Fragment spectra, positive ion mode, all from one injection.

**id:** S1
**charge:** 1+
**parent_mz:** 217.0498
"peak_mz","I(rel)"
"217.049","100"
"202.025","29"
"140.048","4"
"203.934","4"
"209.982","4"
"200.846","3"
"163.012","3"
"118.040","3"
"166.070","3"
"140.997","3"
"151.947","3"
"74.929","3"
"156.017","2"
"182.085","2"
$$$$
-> Ion formula C12H9O4+; adduct and structure open. Confidence 0.98. tR 263 s.
Candidates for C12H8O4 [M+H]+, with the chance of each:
  Bergapten, COc1c2ccoc2cc2oc(=O)ccc12 (0.10)
  4-methoxyfuro[2,3-g]isochromen-5-one, COc1c2ccoc2cc2ccoc(=O)c12 (0.09)
  4-methoxyfuro[2,3-f][1]benzofuran-8-carbaldehyde, COc1c2ccoc2c(C=O)c2ccoc12 (0.09)
  4-methoxyfuro[2,3-f]chromen-7-one, COc1cc2oc(=O)ccc2c2occc12 (0.08)
  Isobergaptene, COc1cc2occc2c2oc(=O)ccc12 (0.05)
  other (0.59)

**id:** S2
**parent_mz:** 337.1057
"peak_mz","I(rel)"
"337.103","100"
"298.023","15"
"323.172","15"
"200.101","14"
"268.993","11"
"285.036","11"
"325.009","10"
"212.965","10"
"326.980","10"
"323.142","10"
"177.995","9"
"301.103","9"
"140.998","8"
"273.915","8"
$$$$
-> No annotation. tR 237 s.

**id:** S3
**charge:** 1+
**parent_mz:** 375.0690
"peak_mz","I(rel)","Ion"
"229.033","100",""
"375.066","73","C16H16NaO9+ precursor"
"119.047","18","C6H8NaO+"
"230.033","16",""
"147.048","14",""
"169.030","14",""
"170.030","13",""
"269.007","8",""
"336.024","5",""
$$$$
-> Ion C16H16NaO9+, likely [M+Na]+ of C16H16O9; structure open. Confidence 0.93. tR 176 s.
Candidates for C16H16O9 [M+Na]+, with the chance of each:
  COC(=O)CC(C(=O)O)C(OC(=O)C=Cc1ccc(O)cc1)C(=O)O (0.16)
  COC(=O)C(CC(=O)O)C(OC(=O)C=Cc1ccc(O)cc1)C(=O)O (in silico) (0.05)
  other (0.79)

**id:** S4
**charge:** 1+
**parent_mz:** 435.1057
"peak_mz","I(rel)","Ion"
"229.046","100","C11H10NaO4+"
"230.051","14",""
"247.057","12","C11H12NaO5+"
"269.974","5",""
"330.035","4",""
"247.012","4",""
"419.060","3",""
"202.958","3",""
"223.084","3",""
$$$$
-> Ion formula C22H20NaO8+; adduct and structure open. Confidence 0.99. tR 251 s.

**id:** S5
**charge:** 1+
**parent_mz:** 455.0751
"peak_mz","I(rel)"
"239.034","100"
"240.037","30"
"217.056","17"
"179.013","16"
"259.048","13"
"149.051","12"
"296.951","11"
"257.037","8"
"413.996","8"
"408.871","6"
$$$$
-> Ion formula C24H16NaO8+; adduct and structure open. Likely class: Coumarins and derivatives. Confidence 0.99. tR 261 s.

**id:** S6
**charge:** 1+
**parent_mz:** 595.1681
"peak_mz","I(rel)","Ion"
"287.054","100","C15H11O6+"
"288.062","31",""
"449.110","29","C21H21O11+"
"595.168","10","C27H31O15+ precursor"
"287.096","9","C9H19O10+"
"499.150","6",""
"549.109","5",""
"583.051","5",""
"586.756","5",""
"451.110","4","C17H23O14+"
"231.003","4",""
"342.140","4",""
"352.203","4",""
"511.185","4",""
$$$$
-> Ion formula C27H31O15+; adduct and structure open. Likely class: Flavonoids. Confidence 0.99. tR 157 s.

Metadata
Organism: Citrus medica
Acquired on: maXis 4G
Study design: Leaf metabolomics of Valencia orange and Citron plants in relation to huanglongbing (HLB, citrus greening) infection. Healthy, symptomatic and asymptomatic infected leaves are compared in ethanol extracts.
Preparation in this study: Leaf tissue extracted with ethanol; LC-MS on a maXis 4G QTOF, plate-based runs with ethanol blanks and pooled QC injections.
Sample metadata: strain: Citron; material: leaf; extract: ethanol
Title: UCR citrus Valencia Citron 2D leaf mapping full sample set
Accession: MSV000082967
